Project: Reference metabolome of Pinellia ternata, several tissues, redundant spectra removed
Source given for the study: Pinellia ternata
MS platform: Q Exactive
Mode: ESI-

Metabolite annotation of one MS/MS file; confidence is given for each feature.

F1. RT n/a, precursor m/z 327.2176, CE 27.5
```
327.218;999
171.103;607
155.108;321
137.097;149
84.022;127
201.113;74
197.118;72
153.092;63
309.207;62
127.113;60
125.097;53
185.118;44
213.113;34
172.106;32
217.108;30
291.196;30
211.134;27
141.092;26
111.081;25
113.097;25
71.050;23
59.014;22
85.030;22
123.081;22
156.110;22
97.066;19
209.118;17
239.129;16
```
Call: The ion is C18H31O5-. Estimated probability 1.00.
Peaks: 111.081: C7H11O- | 113.097: C7H13O- | 125.097: C8H13O- | 127.113: C8H15O- | 137.097: C9H13O- | 141.092: C8H13O2- | 153.092: C9H13O2- | 155.108: C9H15O2- | 171.103: C9H15O3- | 185.118: C10H17O3- | 197.118: C11H17O3- | 201.113: C10H17O4- | 211.134: C12H19O3- | 213.113: C11H17O4- | 217.108: C10H17O5- | 291.196: C18H27O3- (2 H2O lost) | 309.207: C18H29O4- (H2O lost) | 327.218: precursor

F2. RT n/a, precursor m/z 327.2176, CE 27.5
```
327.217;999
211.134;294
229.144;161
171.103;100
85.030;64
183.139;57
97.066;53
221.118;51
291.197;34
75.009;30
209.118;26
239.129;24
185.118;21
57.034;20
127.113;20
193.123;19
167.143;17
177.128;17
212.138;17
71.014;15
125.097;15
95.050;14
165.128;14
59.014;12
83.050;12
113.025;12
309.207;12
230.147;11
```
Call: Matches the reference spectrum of FA 18:2;O3: C18H32O5, ion [M-H]-. The places of the oxygens and of any double bond are not determined.
Peaks: 57.034: C3H5O- | 71.014: C3H3O2- | 85.030: C4H5O2- | 95.050: C6H7O- | 97.066: C6H9O- | 127.113: C8H15O- | 165.128: C11H17O- | 167.143: C11H19O- | 171.103: C9H15O3- | 177.128: C12H17O- | 183.139: C11H19O2- | 185.118: C10H17O3- | 193.123: C12H17O2- | 209.118: C12H17O3- | 211.134: C12H19O3- | 229.144: C12H21O4- (C6H10O lost) | 239.129: C13H19O4- (C5H12O lost) | 291.197: C18H27O3- (2 H2O lost) | 309.207: C18H29O4- (H2O lost) | 327.217: precursor

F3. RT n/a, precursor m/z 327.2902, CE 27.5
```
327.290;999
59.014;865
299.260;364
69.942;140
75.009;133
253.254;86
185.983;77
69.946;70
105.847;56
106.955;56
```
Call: The ion is C20H39O3-. Estimated probability 0.92.
Peaks: 59.014: C2H3O2- | 75.009: C2H3O3- | 253.254: C17H33O- (C3H6O2 lost) | 299.260: C18H35O3- (C2H4 lost) | 327.290: precursor
Possible structures for C20H40O3 [M-H]- (probability): 3-hydroxyeicosanoate, CCCCCCCCCCCCCCCCCC(O)CC(=O)O, p=0.14 | other, p=0.86

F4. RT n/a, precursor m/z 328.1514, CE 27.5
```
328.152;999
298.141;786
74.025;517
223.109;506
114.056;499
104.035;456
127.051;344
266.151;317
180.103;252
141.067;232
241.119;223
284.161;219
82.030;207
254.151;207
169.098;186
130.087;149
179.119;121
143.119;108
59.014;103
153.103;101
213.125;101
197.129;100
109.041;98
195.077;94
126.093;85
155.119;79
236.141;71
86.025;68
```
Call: Likely formula C14H23N3O6 ([M-H]-, ion C14H22N3O6-). Estimated probability 0.95.
Peaks: 59.014: C2H3O2- | 74.025: C2H4NO2- | 82.030: C4H4NO- | 86.025: C3H4NO2- | 104.035: C3H6NO3- | 109.041: C5H5N2O- | 114.056: C5H8NO2- | 126.093: C7H12NO- | 127.051: C5H7N2O2- | 130.087: C6H12NO2- | 141.067: C6H9N2O2- | 143.119: C7H15N2O- | 153.103: C8H13N2O- | 155.119: C8H15N2O- | 169.098: C8H13N2O2- | 179.119: C10H15N2O- | 180.103: C10H14NO2- | 195.077: C9H11N2O3- | 197.129: C10H17N2O2- | 213.125: C10H17N2O3- | 223.109: C11H15N2O3- | 236.141: C12H18N3O2- (C2H4O4 lost) | 241.119: C11H17N2O4- (C3H5NO2 lost) | 254.151: C12H20N3O3- (C2H2O3 lost) | 266.151: C13H20N3O3- (CH2O3 lost) | 284.161: C13H22N3O4- (CO2 lost) | 298.141: C13H20N3O5- (CH2O lost) | 328.152: precursor

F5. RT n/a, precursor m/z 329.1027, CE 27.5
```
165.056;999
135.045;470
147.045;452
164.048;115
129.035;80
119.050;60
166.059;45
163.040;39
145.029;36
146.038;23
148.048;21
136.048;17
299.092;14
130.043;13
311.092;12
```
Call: Level 3: related to the [M-H]- ion of 3-[(2S,3R)-2-(3,4-Dihydroxyphenyl)-2,3-dihydro-7-hydroxy-3-(hydroxymethyl)-5-benzofuranyl]-2-propenal, O=CC=Cc1cc(O)c2c(c1)C(CO)C(c1ccc(O)c(O)c1)O2, with +H2 (+2.0157 Da). Ion C18H17O6-, neutral C18H18O6. The formula is firmer than the structure.
Peaks: 129.035: C9H5O- | 135.045: C8H7O2- | 147.045: C9H7O2- | 163.040: C9H7O3- | 164.048: C9H8O3-• | 165.056: C9H9O3- | 299.092: C17H15O5- (CH2O lost) | 311.092: C18H15O5- (H2O lost)

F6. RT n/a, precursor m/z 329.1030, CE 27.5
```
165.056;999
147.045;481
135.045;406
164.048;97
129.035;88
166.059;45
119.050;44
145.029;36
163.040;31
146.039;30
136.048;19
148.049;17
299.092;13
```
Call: Likely formula C18H18O6 ([M-H]-, ion C18H17O6-). Class: Benzodioxanes. Estimated probability 0.99.
Peaks: 119.050: C8H7O- | 129.035: C9H5O- | 135.045: C8H7O2- | 147.045: C9H7O2- | 165.056: C9H9O3-
Possible structures for C18H18O6 [M-H]- (probability): Americanol A, OCC=Cc1ccc2c(c1)OC(CO)C(c1ccc(O)c(O)c1)O2, p=0.39 | Isoamericanol A, OCC=Cc1ccc2c(c1)OC(c1ccc(O)c(O)c1)C(CO)O2, p=0.24 | other, p=0.37

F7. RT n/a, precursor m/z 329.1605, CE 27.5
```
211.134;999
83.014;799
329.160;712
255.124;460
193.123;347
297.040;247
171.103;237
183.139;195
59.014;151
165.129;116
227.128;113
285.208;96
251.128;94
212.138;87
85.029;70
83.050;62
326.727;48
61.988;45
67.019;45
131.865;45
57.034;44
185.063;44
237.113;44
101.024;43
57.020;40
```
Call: The ion is C16H25O7-. Estimated probability 0.99.
Peaks: 57.034: C3H5O- | 59.014: C2H3O2- | 67.019: C4H3O- | 83.014: C4H3O2- | 83.050: C5H7O- | 85.029: C4H5O2- | 101.024: C4H5O3- | 165.129: C11H17O- | 171.103: C9H15O3- | 183.139: C11H19O2- | 193.123: C12H17O2- | 211.134: C12H19O3- | 227.128: C12H19O4- | 237.113: C13H17O4- (C3H8O3 lost) | 251.128: C14H19O4- (C2H6O3 lost) | 255.124: C13H19O5- (C3H6O2 lost) | 329.160: precursor

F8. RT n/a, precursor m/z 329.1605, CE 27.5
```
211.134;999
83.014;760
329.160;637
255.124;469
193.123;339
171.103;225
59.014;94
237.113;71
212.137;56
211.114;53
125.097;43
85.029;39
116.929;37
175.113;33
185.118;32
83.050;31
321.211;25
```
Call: The ion is C16H25O7-. Estimated probability 0.99.
Peaks: 59.014: C2H3O2- | 83.014: C4H3O2- | 125.097: C8H13O- | 171.103: C9H15O3- | 193.123: C12H17O2- | 211.114: C15H15O- | 211.134: C12H19O3- | 237.113: C13H17O4- (C3H8O3 lost) | 255.124: C13H19O5- (C3H6O2 lost) | 329.160: precursor
